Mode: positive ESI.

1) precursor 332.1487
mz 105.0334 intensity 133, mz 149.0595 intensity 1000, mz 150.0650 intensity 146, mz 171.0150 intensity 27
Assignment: [M+NH4]+ of C18H18O5: Diethylene glycol dibenzoate, O=C(OCCOCCOC(=O)c1ccccc1)c1ccccc1. (p = 0.97). tR 437 s.
Ranked candidates for C18H18O5 [M+NH4]+: Diethylene glycol dibenzoate, O=C(OCCOCCOC(=O)c1ccccc1)c1ccccc1: 97%; something else: 3%
Fragment ions: m/z 149.0595 C9H9O2+; m/z 105.0334 C7H5O+ benzoyl

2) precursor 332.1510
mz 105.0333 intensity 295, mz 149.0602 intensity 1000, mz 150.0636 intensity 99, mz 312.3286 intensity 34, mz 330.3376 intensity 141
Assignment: [M+NH4]+ of C18H18O5: Diethylene glycol dibenzoate, O=C(OCCOCCOC(=O)c1ccccc1)c1ccccc1. (p = 0.96). tR 425 s.
Ranked candidates for C18H18O5 [M+NH4]+: Diethylene glycol dibenzoate, O=C(OCCOCCOC(=O)c1ccccc1)c1ccccc1: 96%; something else: 4%
Fragment ions: m/z 149.0602 C9H9O2+; m/z 105.0333 C7H5O+ benzoyl

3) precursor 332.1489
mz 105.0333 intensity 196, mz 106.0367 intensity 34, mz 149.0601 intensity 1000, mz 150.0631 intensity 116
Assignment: [M+NH4]+ of C18H18O5: Diethylene glycol dibenzoate, O=C(OCCOCCOC(=O)c1ccccc1)c1ccccc1. (p = 0.97). tR 479 s.
Ranked candidates for C18H18O5 [M+NH4]+: Diethylene glycol dibenzoate, O=C(OCCOCCOC(=O)c1ccccc1)c1ccccc1: 97%; something else: 3%
Fragment ions: m/z 149.0601 C9H9O2+; m/z 105.0333 C7H5O+ benzoyl

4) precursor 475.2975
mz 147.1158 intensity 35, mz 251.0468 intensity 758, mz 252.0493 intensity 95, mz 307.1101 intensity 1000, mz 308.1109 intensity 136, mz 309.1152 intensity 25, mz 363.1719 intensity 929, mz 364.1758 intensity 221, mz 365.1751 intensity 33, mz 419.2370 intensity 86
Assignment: Likely formula C28H43O4P ([M+H]+, ion C28H44O4P+). (p = 0.90). tR 499 s.
Ranked candidates for C28H43O4P [M+H]+: bis(2,4-ditert-butylphenyl) hydrogen phosphate, CC(C)(C)c1ccc(OP(=O)(O)Oc2ccc(C(C)(C)C)cc2C(C)(C)C)c(C(C)(C)C)c1: 30%; bis(2,6-ditert-butylphenyl) hydrogen phosphate, CC(C)(C)c1cccc(C(C)(C)C)c1OP(=O)(O)Oc1c(C(C)(C)C)cccc1C(C)(C)C: 7%; CC(C)(C)CC(C)(C)c1ccc(OP(=O)(O)Oc2ccc(C(C)(C)CC(C)(C)C)cc2)cc1: 4%; bis(3,5-ditert-butylphenyl) hydrogen phosphate, CC(C)(C)c1cc(OP(=O)(O)Oc2cc(C(C)(C)C)cc(C(C)(C)C)c2)cc(C(C)(C)C)c1: 3%; something else: 56%
Fragment ions: m/z 419.2370 C24H36O4P+; m/z 363.1719 C20H28O4P+; m/z 307.1101 C16H20O4P+; m/z 251.0468 C12H12O4P+

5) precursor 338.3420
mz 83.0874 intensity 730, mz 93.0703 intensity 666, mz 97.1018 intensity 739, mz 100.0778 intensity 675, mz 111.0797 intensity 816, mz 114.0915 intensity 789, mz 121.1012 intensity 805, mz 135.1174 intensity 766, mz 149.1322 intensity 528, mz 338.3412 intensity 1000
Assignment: Likely formula C22H43NO ([M+H]+, ion C22H44NO+). (p = 0.95). tR 586 s.
Fragment ions: m/z 338.3412 C22H44NO+ (precursor); m/z 149.1322 C11H17+; m/z 135.1174 C10H15+; m/z 121.1012 C9H13+; m/z 114.0915 C6H12NO+; m/z 111.0797 C7H11O+; m/z 97.1018 C7H13+; m/z 93.0703 C7H9+

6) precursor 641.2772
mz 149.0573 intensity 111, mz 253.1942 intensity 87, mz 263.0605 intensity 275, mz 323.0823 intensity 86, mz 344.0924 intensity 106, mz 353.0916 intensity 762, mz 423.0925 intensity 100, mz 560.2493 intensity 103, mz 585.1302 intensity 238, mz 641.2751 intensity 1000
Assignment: No annotation. tR 291 s.

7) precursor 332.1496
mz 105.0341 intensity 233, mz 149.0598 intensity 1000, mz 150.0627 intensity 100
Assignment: [M+NH4]+ of C18H18O5: Diethylene glycol dibenzoate, O=C(OCCOCCOC(=O)c1ccccc1)c1ccccc1. (p = 0.97). tR 333 s.
Ranked candidates for C18H18O5 [M+NH4]+: Diethylene glycol dibenzoate, O=C(OCCOCCOC(=O)c1ccccc1)c1ccccc1: 97%; something else: 3%
Fragment ions: m/z 149.0598 C9H9O2+; m/z 105.0341 C7H5O+ benzoyl

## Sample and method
Source given for the study: food fermentation metagenome
MS platform: maXis
Preparation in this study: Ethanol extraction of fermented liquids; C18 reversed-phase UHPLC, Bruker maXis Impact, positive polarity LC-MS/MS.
Study design: Untargeted LC-MS/MS metabolomics of commercial and homemade fermented beverages and related liquid foods (beer, wine, kombucha, spirits, kefir and others) from the Global FoodOmics project. Samples differ by product type and there is no experimental intervention.
Sample: extract: ethanol; material: Vinegar; setting: beverage; food ontology: watermelon; method: C18 RP-UHPLC, positive mode, maXis Impact
Study: GFOP - Food - Plate3 fermentedLQ
